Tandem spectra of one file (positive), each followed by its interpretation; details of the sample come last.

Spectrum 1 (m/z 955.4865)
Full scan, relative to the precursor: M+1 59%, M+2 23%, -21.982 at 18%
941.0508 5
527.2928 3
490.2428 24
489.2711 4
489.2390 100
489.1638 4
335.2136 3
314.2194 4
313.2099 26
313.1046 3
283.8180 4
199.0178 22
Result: Composition C50H76NaO16+; not identified further. Confidence 0.98. Eluted at 10.7 min. Collision energy 20.
Fragment ions: 313.2099 C19H30NaO2+

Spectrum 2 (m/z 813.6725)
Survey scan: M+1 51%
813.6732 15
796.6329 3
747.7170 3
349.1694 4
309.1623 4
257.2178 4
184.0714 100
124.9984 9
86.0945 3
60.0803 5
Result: Lipid SM 42:2;O2 (C47H93N2O6P, [M+H]+); chains and positions are not fixed. Confidence 0.95. Eluted at 10.8 min. Collision energy 20.
Fragment ions: 60.0803 C3H10N+; 184.0714 C5H15NO4P+; 813.6732 C47H94N2O6P+ (precursor)

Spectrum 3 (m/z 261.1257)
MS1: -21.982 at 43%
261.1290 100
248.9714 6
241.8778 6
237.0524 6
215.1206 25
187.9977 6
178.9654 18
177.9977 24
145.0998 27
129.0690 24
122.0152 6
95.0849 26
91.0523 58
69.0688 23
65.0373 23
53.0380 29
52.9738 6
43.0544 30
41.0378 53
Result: Level 4: C19H17O+. Eluted at 11.1 min. Collision energy 20.
Fragment ions: 41.0378 C3H5+; 43.0544 C3H7+; 53.0380 C4H5+; 65.0373 C5H5+; 69.0688 C5H9+; 91.0523 C7H7+; 95.0849 C7H11+; 129.0690 C10H9+; 145.0998 C11H13+; 261.1290 C19H17O+ (precursor)

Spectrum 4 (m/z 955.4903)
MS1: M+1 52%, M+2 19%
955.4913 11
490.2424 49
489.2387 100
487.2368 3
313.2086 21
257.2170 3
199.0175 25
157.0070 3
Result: Composition C50H76NaO16+; not identified further. Class: Steroids and steroid derivatives. Confidence 0.98. Eluted at 10.7 min. Collision energy 20.
Fragment ions: 313.2086 C19H30NaO2+; 955.4913 C50H76NaO16+ (precursor)

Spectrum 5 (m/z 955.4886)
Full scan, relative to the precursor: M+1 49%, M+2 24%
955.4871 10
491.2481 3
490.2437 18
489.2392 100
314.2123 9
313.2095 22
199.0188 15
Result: Composition C50H76NaO16+; not identified further. Class: Steroids and steroid derivatives. Confidence 0.98. Eluted at 10.8 min. Collision energy 20.
Fragment ions: 313.2095 C19H30NaO2+; 955.4871 C50H76NaO16+ (precursor)

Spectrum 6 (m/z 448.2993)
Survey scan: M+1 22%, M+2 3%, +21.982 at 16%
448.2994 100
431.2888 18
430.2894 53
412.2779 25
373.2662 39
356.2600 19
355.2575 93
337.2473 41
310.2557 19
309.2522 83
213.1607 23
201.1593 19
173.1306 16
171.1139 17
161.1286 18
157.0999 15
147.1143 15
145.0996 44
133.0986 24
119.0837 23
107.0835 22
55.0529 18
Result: Likely formula C26H41NO5 ([M+H]+, ion C26H42NO5+). Class: Steroids and steroid derivatives. Confidence 0.92. Eluted at 11.3 min. Collision energy 20.
Fragment ions: 55.0529 C4H7+; 107.0835 C8H11+; 119.0837 C9H11+; 133.0986 C10H13+; 145.0996 C11H13+; 147.1143 C11H15+; 157.0999 C12H13+; 173.1306 C13H17+; 213.1607 C16H21+; 337.2473 C24H33O+; 355.2575 C24H35O2+; 412.2779 C26H38NO3+; 430.2894 C26H40NO4+; 448.2994 C26H42NO5+ (precursor)
Structure candidates for C26H41NO5 [M+H]+, most likely first: 14% CC(CCC(=O)NCC(=O)O)C1CCC2C3CCC4CC(O)CCC4(C)C3CC(=O)C12C (in silico); 86% not listed

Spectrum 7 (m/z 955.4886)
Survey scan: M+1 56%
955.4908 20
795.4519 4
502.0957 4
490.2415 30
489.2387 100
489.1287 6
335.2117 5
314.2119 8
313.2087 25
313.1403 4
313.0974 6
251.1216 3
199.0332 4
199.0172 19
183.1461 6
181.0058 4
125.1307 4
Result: Composition C50H76NaO16+; not identified further. Class: Steroids and steroid derivatives. Confidence 0.98. Eluted at 10.8 min. Collision energy 20.
Fragment ions: 313.2087 C19H30NaO2+; 955.4908 C50H76NaO16+ (precursor)

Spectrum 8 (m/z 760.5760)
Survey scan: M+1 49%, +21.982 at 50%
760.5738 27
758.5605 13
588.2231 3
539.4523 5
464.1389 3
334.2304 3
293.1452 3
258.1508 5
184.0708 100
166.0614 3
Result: PC 34:1, C42H82NO8P, [M+H]+; phosphatidylcholine by its class-specific fragments. Only the total of carbons and double bonds is known. Eluted at 11.0 min. Collision energy 20.
Fragment ions: 184.0708 C5H15NO4P+; 539.4523 C33H64O3P+; 760.5738 C42H83NO8P+ (precursor)

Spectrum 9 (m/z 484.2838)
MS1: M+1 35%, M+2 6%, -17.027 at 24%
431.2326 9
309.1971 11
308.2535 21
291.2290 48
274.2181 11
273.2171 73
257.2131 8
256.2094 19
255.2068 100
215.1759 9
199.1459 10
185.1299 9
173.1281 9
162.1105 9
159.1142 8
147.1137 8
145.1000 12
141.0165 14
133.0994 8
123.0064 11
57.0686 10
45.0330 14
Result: Composition C25H42NO8+; not identified further. Class: Steroids and steroid derivatives. Confidence 1.00. Eluted at 10.7 min. Collision energy 20.
Fragment ions: 45.0330 C2H5O+; 57.0686 C4H9+; 133.0994 C10H13+; 141.0165 C6H5O4+; 145.1000 C11H13+; 159.1142 C12H15+; 162.1105 C7H16NO3+; 185.1299 C14H17+; 199.1459 C15H19+; 215.1759 C16H23+; 255.2068 C19H27+; 273.2171 C19H29O+; 291.2290 C19H31O2+; 308.2535 C19H34NO2+

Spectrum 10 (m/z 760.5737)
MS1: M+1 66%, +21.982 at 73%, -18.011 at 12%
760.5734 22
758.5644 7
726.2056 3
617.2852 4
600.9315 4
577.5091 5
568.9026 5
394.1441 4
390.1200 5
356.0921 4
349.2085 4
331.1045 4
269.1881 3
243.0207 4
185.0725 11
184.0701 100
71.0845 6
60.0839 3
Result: Composition C42H83NO8P+; not identified further. Class: Glycerophospholipids. Confidence 1.00. Eluted at 11.3 min. Collision energy 20.
Fragment ions: 71.0845 C5H11+; 760.5734 C42H83NO8P+ (precursor)

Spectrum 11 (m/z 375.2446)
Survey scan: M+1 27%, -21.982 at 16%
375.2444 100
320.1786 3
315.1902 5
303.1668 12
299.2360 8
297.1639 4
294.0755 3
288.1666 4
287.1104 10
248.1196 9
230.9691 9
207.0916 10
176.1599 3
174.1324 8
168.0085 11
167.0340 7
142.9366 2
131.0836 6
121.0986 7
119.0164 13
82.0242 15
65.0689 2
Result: Unassigned. Eluted at 11.1 min. Collision energy 20.

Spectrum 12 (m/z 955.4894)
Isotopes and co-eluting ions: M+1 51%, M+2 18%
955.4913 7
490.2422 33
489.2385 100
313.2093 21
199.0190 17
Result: Composition C50H76NaO16+; not identified further. Class: Steroids and steroid derivatives. Confidence 0.98. Eluted at 10.8 min. Collision energy 20.
Fragment ions: 313.2093 C19H30NaO2+; 955.4913 C50H76NaO16+ (precursor)

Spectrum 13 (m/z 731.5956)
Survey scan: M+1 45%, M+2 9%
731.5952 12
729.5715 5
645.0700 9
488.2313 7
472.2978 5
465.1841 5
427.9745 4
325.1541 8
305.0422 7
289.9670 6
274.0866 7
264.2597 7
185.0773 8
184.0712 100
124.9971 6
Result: Composition C41H84N2O6P+; not identified further. Confidence 1.00. Eluted at 11.3 min. Collision energy 20.
Fragment ions: 124.9971 C4HN2O3+; 184.0712 C5H15NO4P+; 731.5952 C41H84N2O6P+ (precursor)

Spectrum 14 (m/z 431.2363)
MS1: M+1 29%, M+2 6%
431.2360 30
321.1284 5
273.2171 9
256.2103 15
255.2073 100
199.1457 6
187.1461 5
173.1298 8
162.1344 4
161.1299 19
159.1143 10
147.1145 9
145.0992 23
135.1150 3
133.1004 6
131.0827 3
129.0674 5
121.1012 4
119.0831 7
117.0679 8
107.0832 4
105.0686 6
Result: Composition C25H35O6+; not identified further. Confidence 0.98. Eluted at 10.9 min. Collision energy 20.
Fragment ions: 105.0686 C8H9+; 107.0832 C8H11+; 117.0679 C9H9+; 119.0831 C9H11+; 121.1012 C9H13+; 129.0674 C10H9+; 133.1004 C10H13+; 145.0992 C11H13+; 147.1145 C11H15+; 159.1143 C12H15+; 161.1299 C12H17+; 173.1298 C13H17+; 187.1461 C14H19+; 199.1457 C15H19+; 255.2073 C19H27+; 273.2171 C19H29O+; 321.1284 C17H21O6+; 431.2360 C25H35O6+ (precursor)
Structure candidates for C25H38O8 [M+H-2H2O]+, most likely first: 30% Androsterone glucuronide, CC12CCC3C(CCC4CC(OC5OC(C(=O)O)C(O)C(O)C5O)CCC43C)C1CCC2=O; 70% not listed

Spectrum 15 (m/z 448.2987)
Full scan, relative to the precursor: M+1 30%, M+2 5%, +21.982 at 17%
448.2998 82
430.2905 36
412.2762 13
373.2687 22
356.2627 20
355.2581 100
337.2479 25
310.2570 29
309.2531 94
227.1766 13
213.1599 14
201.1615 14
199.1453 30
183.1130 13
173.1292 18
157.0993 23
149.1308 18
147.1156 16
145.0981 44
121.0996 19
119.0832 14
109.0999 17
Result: Likely formula C26H41NO5 ([M+H]+, ion C26H42NO5+). Class: Steroids and steroid derivatives. Confidence 0.92. Eluted at 11.3 min. Collision energy 20.
Fragment ions: 109.0999 C8H13+; 119.0832 C9H11+; 121.0996 C9H13+; 147.1156 C11H15+; 149.1308 C11H17+; 157.0993 C12H13+; 199.1453 C15H19+; 201.1615 C15H21+; 227.1766 C17H23+; 309.2531 C23H33+; 337.2479 C24H33O+; 355.2581 C24H35O2+; 373.2687 C24H37O3+; 430.2905 C26H40NO4+; 448.2998 C26H42NO5+ (precursor)
Structure candidates for C26H41NO5 [M+H]+, most likely first: 14% CC(CCC(=O)NCC(=O)O)C1CCC2C3CCC4CC(O)CCC4(C)C3CC(=O)C12C (in silico); 86% not listed

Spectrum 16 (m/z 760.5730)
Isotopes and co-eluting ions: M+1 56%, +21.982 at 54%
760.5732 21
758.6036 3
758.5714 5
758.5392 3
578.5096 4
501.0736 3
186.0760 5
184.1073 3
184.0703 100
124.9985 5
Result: Likely formula C42H82NO8P ([M+H]+, ion C42H83NO8P+). Class: Glycerophospholipids. Confidence 0.94. Eluted at 11.2 min. Collision energy 20.
Fragment ions: 124.9985 C2H6O4P+; 184.0703 C5H15NO4P+; 186.0760 C8H12NO4+

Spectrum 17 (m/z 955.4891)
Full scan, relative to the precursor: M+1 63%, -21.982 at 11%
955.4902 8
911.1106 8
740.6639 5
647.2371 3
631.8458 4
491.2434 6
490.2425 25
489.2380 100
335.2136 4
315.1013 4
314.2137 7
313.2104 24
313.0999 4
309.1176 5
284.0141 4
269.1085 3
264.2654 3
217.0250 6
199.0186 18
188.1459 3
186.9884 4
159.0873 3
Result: Composition C50H76NaO16+; not identified further. Class: Steroids and steroid derivatives. Confidence 0.98. Eluted at 10.8 min. Collision energy 20.
Fragment ions: 313.2104 C19H30NaO2+; 955.4902 C50H76NaO16+ (precursor)

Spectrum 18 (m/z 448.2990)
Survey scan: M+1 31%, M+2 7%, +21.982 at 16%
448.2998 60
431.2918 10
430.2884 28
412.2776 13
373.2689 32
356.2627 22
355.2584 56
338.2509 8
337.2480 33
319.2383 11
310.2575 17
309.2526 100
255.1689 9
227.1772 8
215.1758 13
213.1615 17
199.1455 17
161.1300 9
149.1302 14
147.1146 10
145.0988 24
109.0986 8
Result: Likely formula C26H41NO5 ([M+H]+, ion C26H42NO5+). Class: Steroids and steroid derivatives. Confidence 0.95. Eluted at 11.4 min. Collision energy 20.
Fragment ions: 145.0988 C11H13+; 147.1146 C11H15+; 149.1302 C11H17+; 161.1300 C12H17+; 199.1455 C15H19+; 213.1615 C16H21+; 215.1758 C16H23+; 227.1772 C17H23+; 309.2526 C23H33+; 319.2383 C24H31+; 337.2480 C24H33O+; 355.2584 C24H35O2+; 373.2689 C24H37O3+; 412.2776 C26H38NO3+; 430.2884 C26H40NO4+; 448.2998 C26H42NO5+ (precursor)
Structure candidates for C26H41NO5 [M+H]+, most likely first: 15% CC(CCC(=O)NCC(=O)O)C1CCC2C3CCC4CC(O)CCC4(C)C3CC(=O)C12C (in silico); 3% 7-oxo-glycolithocholate, CC(CCC(=O)NCC(=O)O)C1CCC2C3C(=O)CC4CC(O)CCC4(C)C3CCC12C; 82% not listed

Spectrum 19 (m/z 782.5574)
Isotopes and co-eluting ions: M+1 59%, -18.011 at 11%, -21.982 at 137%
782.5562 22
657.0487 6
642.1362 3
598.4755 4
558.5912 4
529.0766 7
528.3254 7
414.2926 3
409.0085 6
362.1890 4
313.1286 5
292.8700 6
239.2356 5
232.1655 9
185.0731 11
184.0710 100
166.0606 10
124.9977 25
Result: Composition C42H82NNaO8P+; not identified further. Class: Glycerophospholipids. This ion alone may not settle the call. Confidence 0.97. Eluted at 11.3 min. Collision energy 20.
Fragment ions: 232.1655 C13H23NNaO+; 239.2356 C16H31O+; 782.5562 C42H82NNaO8P+ (precursor)

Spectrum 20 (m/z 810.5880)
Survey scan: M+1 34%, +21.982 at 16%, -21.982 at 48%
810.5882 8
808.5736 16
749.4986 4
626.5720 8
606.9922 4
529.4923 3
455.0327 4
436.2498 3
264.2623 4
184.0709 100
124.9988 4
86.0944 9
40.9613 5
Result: Likely formula C46H84NO8P ([M+H]+, ion C46H85NO8P+). Class: Glycerophospholipids. Confidence 1.00. Eluted at 11.3 min. Collision energy 20.
Fragment ions: 86.0944 C5H12N+; 184.0709 C5H15NO4P+; 810.5882 C46H85NO8P+ (precursor)

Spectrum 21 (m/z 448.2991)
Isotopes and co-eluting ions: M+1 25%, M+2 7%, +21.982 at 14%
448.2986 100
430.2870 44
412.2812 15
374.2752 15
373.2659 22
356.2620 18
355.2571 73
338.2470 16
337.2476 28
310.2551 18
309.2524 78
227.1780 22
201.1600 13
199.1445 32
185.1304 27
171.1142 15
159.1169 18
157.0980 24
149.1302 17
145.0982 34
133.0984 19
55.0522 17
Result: Likely formula C26H41NO5 ([M+H]+, ion C26H42NO5+). Confidence 0.91. Eluted at 11.3 min. Collision energy 20.
Fragment ions: 55.0522 C4H7+; 149.1302 C11H17+; 159.1169 C12H15+; 171.1142 C13H15+; 185.1304 C14H17+; 227.1780 C17H23+; 309.2524 C23H33+; 337.2476 C24H33O+; 338.2470 C23H32NO+; 355.2571 C24H35O2+; 412.2812 C26H38NO3+; 448.2986 C26H42NO5+ (precursor)
Structure candidates for C26H41NO5 [M+H]+, most likely first: 14% CC(CCC(=O)NCC(=O)O)C1CCC2C3CCC4CC(O)CCC4(C)C3CC(=O)C12C (in silico); 86% not listed

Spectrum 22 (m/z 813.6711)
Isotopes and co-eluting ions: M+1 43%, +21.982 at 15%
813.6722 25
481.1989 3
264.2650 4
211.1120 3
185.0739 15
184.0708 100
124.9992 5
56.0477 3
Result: Lipid SM 42:2;O2 (C47H93N2O6P, [M+H]+); chains and positions are not fixed. Confidence 0.92. Eluted at 11.3 min. Collision energy 20.
Fragment ions: 184.0708 C5H15NO4P+; 813.6722 C47H94N2O6P+ (precursor)

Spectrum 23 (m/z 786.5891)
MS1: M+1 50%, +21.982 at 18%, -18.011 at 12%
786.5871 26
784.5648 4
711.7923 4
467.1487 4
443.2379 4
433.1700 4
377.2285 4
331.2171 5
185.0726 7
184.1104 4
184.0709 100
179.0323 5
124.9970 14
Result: Composition C44H85NO8P+; not identified further. Class: Glycerophospholipids. Confidence 1.00. Eluted at 11.1 min. Collision energy 20.
Fragment ions: 179.0323 C9H7O4+; 184.0709 C5H15NO4P+

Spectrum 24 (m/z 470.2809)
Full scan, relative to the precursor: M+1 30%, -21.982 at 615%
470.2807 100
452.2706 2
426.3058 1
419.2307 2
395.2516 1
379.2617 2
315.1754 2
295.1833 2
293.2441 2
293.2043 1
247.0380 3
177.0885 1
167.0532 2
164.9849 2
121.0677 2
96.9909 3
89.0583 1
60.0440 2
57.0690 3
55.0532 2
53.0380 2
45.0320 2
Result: Likely formula C26H41NO5 ([M+Na]+, ion C26H41NNaO5+). This ion alone may not settle the call. Confidence 0.90. Eluted at 11.4 min. Collision energy 20.
Fragment ions: 45.0320 C2H5O+; 53.0380 C4H5+; 55.0532 C4H7+; 57.0690 C4H9+; 60.0440 C2H6NO+; 293.2043 C16H30NaO3+; 295.1833 C15H28NaO4+; 315.1754 C23H23O+; 395.2516 C24H36NaO3+; 452.2706 C26H39NNaO4+; 470.2807 C26H41NNaO5+ (precursor)

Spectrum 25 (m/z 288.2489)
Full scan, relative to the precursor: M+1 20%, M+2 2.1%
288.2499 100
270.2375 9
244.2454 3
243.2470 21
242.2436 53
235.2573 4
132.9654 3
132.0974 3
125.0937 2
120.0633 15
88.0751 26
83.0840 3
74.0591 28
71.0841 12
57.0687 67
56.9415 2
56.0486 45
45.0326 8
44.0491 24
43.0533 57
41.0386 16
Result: Likely formula C16H33NO3 ([M+H]+, ion C16H34NO3+). Confidence 0.98. Eluted at 11.4 min. Collision energy 20.
Fragment ions: 41.0386 C3H5+; 43.0533 C3H7+; 44.0491 C2H6N+; 45.0326 C2H5O+; 56.0486 C3H6N+; 57.0687 C4H9+; 71.0841 C5H11+; 74.0591 C3H8NO+; 83.0840 C6H11+; 88.0751 C4H10NO+; 120.0633 C4H10NO3+; 288.2499 C16H34NO3+ (precursor)
Structure candidates for C16H33NO3 [M+H]+, most likely first: 48% 2-[dodecyl(2-hydroxyethyl)amino]acetic acid, CCCCCCCCCCCCN(CCO)CC(=O)O; 52% not listed

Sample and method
Organism: Homo sapiens
Instrument: Bruker TIMS tof MS
Preparation in this study: Urine centrifuged, passed through 10 kDa FASP membrane (filtrate and residue collected) or left untreated, water-diluted; reversed-phase C18 LC, Bruker timsTOF/QTOF, positive mode, auto-MS/MS.
Run details: material: urine; extract: untreated raw urine; chromatography: Reversed phase; Bruker Intensity Solo 1.8 C18-2 (2.1 × 100 mm 1.8 μm 90 Å); factor: Metabolite peak Area
Title: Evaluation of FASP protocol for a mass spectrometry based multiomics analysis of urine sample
